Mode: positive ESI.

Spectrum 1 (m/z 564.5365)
Abundant, over 25%:
264.2694 [C18H34N+] / 546.5262 [C36H68NO2+ (loss of H2O)]
Less abundant, 5 to 25%:
95.0873 / 252.2700 [C17H34N+] / 265.2740 / 282.2807 [C18H36NO+] / 508.5130 [C33H66NO2+ (loss of C3H4O)] / 547.5288 / 550.5204 [C35H68NO3+ (loss of CH2)]
Low abundance, up to 5%:
82.0677 / 262.2505 / 284.2965 / 528.5170 / 529.5244
Which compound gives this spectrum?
Level 3: Cer 18:1;O2/18:1 | C36H69NO3 | [M+H]+. Observed at 549 s.

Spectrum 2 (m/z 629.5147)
Abundant, over 25%:
145.1021 [C11H13+] / 309.2598 [C23H33+] / 337.2551 [C24H33O+] / 355.2654 [C24H35O2+] / 356.2701
Less abundant, 5 to 25%:
119.0885 / 121.1012 [C9H13+] / 135.0831 / 147.1169 [C11H15+] / 157.1040 / 197.1323 / 199.1493 [C15H19+] / 213.1598 / 215.1789 / 227.1410 / 227.1814 [C17H23+] / 245.1545 [C16H21O2+] / 357.2809 [C24H37O2+]
Which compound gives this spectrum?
C40H69O5+; most likely C40H68O5 as [M+H]+. No structure assigned. Observed at 549 s.
Ranked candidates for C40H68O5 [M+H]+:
- CCCCCCCCCCCCCCCC(=O)OC1CCC2(C)C(CCC3C2CC(=O)C2(C)C(C(C)CCC(=O)O)CCC32)C1 (in silico) 15%
- CCCCCCCCCCCCCCCC(=O)OC(=O)CCC(C)C1CCC2C3CCC4CC(O)CCC4(C)C3CC(=O)C12C (in silico) 3%
- not listed 82%

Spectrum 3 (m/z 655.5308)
Abundant, over 25%:
309.2590 [C23H33+] / 355.2645 [C24H35O2+] / 356.2668
Less abundant, 5 to 25%:
119.0849 / 135.0829 / 145.1019 [C11H13+] / 149.1335 [C11H17+] / 159.1167 / 161.1321 / 185.1339 [C14H17+] / 199.1485 [C15H19+] / 227.1443 [C16H19O+] / 245.1555 [C16H21O2+] / 310.2646 / 337.2582 / 338.2582 / 357.2773 / 373.2729
Which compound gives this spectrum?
C42H71O5+; most likely C42H70O5 as [M+H]+. No structure assigned. Class: Steroids and steroid derivatives. Observed at 551 s.
Ranked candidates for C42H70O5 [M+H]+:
- 12-keto lithocholic acid-oleic acid, CCCCCCCCC=CCCCCCCCC(=O)OC1CCC2(C)C(CCC3C2CC(=O)C2(C)C(C(C)CCC(=O)O)CCC32)C1 (in silico) 19%
- not listed 81%

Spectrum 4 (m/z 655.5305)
Abundant, over 25%:
309.2594 [C23H33+] / 337.2527 [C24H33O+] / 355.2643 [C24H35O2+] / 356.2670
Less abundant, 5 to 25%:
121.1031 / 135.1181 [C10H15+] / 145.1017 [C11H13+] / 147.1180 [C11H15+] / 149.1328 [C11H17+] / 157.1069 / 199.1482 [C15H19+] / 201.1640 [C15H21+] / 245.1565 / 310.2633 / 338.2596 / 357.2799 [C24H37O2+] / 373.2713 / 637.5184
Identity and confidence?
C42H71O5+; most likely C42H70O5 as [M+H]+. No structure assigned. Class: Steroids and steroid derivatives. Observed at 551 s.
Ranked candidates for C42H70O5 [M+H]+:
- 12-keto lithocholic acid-oleic acid, CCCCCCCCC=CCCCCCCCC(=O)OC1CCC2(C)C(CCC3C2CC(=O)C2(C)C(C(C)CCC(=O)O)CCC32)C1 (in silico) 19%
- not listed 81%

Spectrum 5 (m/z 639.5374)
Abundant, over 25%:
357.2801 [C24H37O2+] / 358.2813
Less abundant, 5 to 25%:
93.0699 [C7H9+] / 107.0889 / 135.1140 / 147.1204 / 163.1468 / 187.1507 / 203.1792 / 215.1782 / 247.1699 [C16H23O2+] / 261.1940 / 311.2379 [C22H31O+] / 311.2872 / 335.3404 / 355.2622 / 636.6586
Low abundance, up to 5%:
201.1633
Which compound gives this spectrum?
The ion is C42H71O4+. Class: Steroids and steroid derivatives. Observed at 557 s.

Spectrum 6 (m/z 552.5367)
Abundant, over 25%:
264.2697 [C18H34N+] / 534.5262 [C35H68NO2+ (loss of H2O)]
Less abundant, 5 to 25%:
95.0877 / 121.1019 [C9H13+] / 252.2711 [C17H34N+] / 265.2733 / 268.2620 / 278.2812 / 282.2808 [C18H36NO+] / 292.3015 [C20H38N+] / 310.3130 [C20H40NO+] / 516.5131 / 535.5433 / 550.6252
Low abundance, up to 5%:
211.1478 / 269.2700 / 536.5293 / 550.5209
Best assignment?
Fragments are those of a ceramide. Mass fits Cer 18:1;O2/17:0, C35H69NO3, as [M+H]+. Observed at 560 s.

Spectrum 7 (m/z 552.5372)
Abundant, over 25%:
264.2695 [C18H34N+] / 534.5255 [C35H68NO2+ (loss of H2O)]
Less abundant, 5 to 25%:
95.0893 / 121.1040 / 142.0825 / 149.0966 [C10H13O+] / 170.1068 / 250.2558 [C17H32N+] / 252.2724 / 265.2709 / 282.2802 [C18H36NO+] / 282.3210 / 283.2778 / 284.3002 / 292.3022 [C20H38N+] / 504.5180 [C34H66NO+ (loss of CH4O2)] / 535.5254 / 550.6334
Best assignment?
Fragments are those of a ceramide. Mass fits Cer 18:1;O2/17:0, C35H69NO3, as [M+H]+. Observed at 562 s.

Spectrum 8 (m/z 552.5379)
Abundant, over 25%:
264.2683 / 534.5252 [C35H68NO2+ (loss of H2O)]
Less abundant, 5 to 25%:
105.0694 / 121.0969 / 149.1004 / 157.1035 / 182.1096 / 265.2723 / 268.2452 / 282.2827 / 282.3162 [C19H40N+] / 459.3602 / 516.5139 / 534.5969 / 535.5226 / 536.5321 / 550.6229 / 552.5418 [C35H70NO3+ precursor]
Which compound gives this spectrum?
[M+H]+ of Cer 18:1;O2/17:0, C35H69NO3 (rule-based lipid annotation). Observed at 563 s.

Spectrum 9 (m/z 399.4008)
Abundant, over 25%:
81.0726 / 95.0870 [C7H11+] / 135.1189 / 137.1329 [C10H17+] / 149.1323 / 163.1499 [C12H19+] / 177.1641 [C13H21+] / 203.1811 [C15H23+] / 397.3602 / 399.3993 [C29H51+ precursor]
Less abundant, 5 to 25%:
97.1024 [C7H13+] / 109.1025 [C8H13+] / 111.1183 [C8H15+] / 121.1011 [C9H13+] / 123.1173 [C9H15+] / 151.1480 [C11H19+] / 231.2118 [C17H27+] / 259.2453
Best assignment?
The ion is C29H51+. Class: Steroids and steroid derivatives. Observed at 603 s.

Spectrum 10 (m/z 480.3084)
Abundant, over 25%:
184.0753 [C5H15NO4P+] / 339.2914 [C21H39O3+]
Less abundant, 5 to 25%:
81.0723 / 83.0868 [C6H11+] / 88.0193 / 93.0716 / 113.0261 / 121.1110 / 122.0675 / 125.0023 / 135.1178 [C10H15+] / 136.1249 / 292.9814 / 325.2573 / 340.2898 / 341.2928 / 358.1677 / 464.3929
Which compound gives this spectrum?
The ion is C23H47NO7P+. Class: Glycerophospholipids. Observed at 696 s.

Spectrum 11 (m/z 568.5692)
Abundant, over 25%:
265.2530 [C18H33O+] / 284.2967 [C18H38NO+] / 550.5583 [C36H72NO2+ (loss of H2O)] / 551.5630 / 568.5670 [C36H74NO3+ precursor]
Less abundant, 5 to 25%:
81.0724 / 95.0868 [C7H11+] / 97.1022 [C7H13+] / 109.1008 [C8H13+] / 121.1022 [C9H13+] / 135.1192 / 247.2449 [C18H31+] / 266.2592 / 266.2834 / 283.2642 [C18H35O2+] / 285.3011 / 302.3044 / 552.5655
Best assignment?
C36H74NO3+; most likely C36H73NO3 as [M+H]+. No structure assigned. Class: Sphingolipids. Observed at 715 s.

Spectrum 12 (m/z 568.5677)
Abundant, over 25%:
265.2538 [C18H33O+] / 284.2959 [C18H38NO+] / 550.5566 [C36H72NO2+ (loss of H2O)] / 551.5630 / 568.5680 [C36H74NO3+ precursor]
Less abundant, 5 to 25%:
97.1033 / 121.1029 / 123.1184 [C9H15+] / 247.2428 [C18H31+] / 266.2852 [C18H36N+] / 282.2818 [C18H36NO+] / 283.2664 [C18H35O2+] / 285.3011 / 302.3052 / 529.4993 / 552.5658
Low abundance, up to 5%:
139.1127 [C9H15O+] / 163.1501
What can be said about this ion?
C36H74NO3+; most likely C36H73NO3 as [M+H]+. No structure assigned. Class: Sphingolipids. Observed at 716 s.

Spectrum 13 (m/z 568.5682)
Abundant, over 25%:
265.2534 [C18H33O+] / 284.2967 [C18H38NO+] / 550.5573 [C36H72NO2+ (loss of H2O)] / 551.5626 / 568.5678 [C36H74NO3+ precursor]
Less abundant, 5 to 25%:
81.0711 [C6H9+] / 83.0869 [C6H11+] / 95.0870 [C7H11+] / 109.1018 [C8H13+] / 111.1178 [C8H15+] / 121.1018 [C9H13+] / 247.2412 / 266.2548 / 266.2854 [C18H36N+] / 283.2630 / 302.3087 [C18H40NO2+] / 529.4979 / 552.5636
Which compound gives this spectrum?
C36H74NO3+; most likely C36H73NO3 as [M+H]+. No structure assigned. Class: Sphingolipids. Observed at 717 s.

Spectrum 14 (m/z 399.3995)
Abundant, over 25%:
81.0713 [C6H9+] / 93.0701 [C7H9+] / 95.0859 [C7H11+] / 109.1012 [C8H13+] / 121.1017 [C9H13+] / 123.1185 [C9H15+] / 135.1188 / 137.1338 [C10H17+] / 149.1326 [C11H17+] / 151.1506 / 163.1489 [C12H19+] / 177.1663 / 203.1787 / 399.4001 [C29H51+ precursor]
Less abundant, 5 to 25%:
85.1015 [C6H13+] / 107.0875 / 179.1802 [C13H23+] / 259.2413
What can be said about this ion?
The ion is C29H51+. Observed at 718 s.

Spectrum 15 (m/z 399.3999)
Abundant, over 25%:
81.0719 / 95.0868 [C7H11+] / 109.1035 / 121.1027 [C9H13+] / 123.1180 [C9H15+] / 125.1333 [C9H17+] / 135.1175 [C10H15+] / 149.1336 [C11H17+] / 163.1486 [C12H19+] / 177.1648 [C13H21+] / 399.3987 [C29H51+ precursor]
Less abundant, 5 to 25%:
97.1033 / 137.1330 [C10H17+] / 151.1493 [C11H19+] / 175.1493 [C13H19+] / 189.1658 [C14H21+] / 203.1792 / 380.3546
Annotation?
The ion is C29H51+. Class: Steroids and steroid derivatives. Observed at 721 s.

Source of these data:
Species: Homo sapiens
Mass spectrometer: maXis
Extract: 90% ethanol
Material: feces (swab extract)
Project: AMG 500 09202016
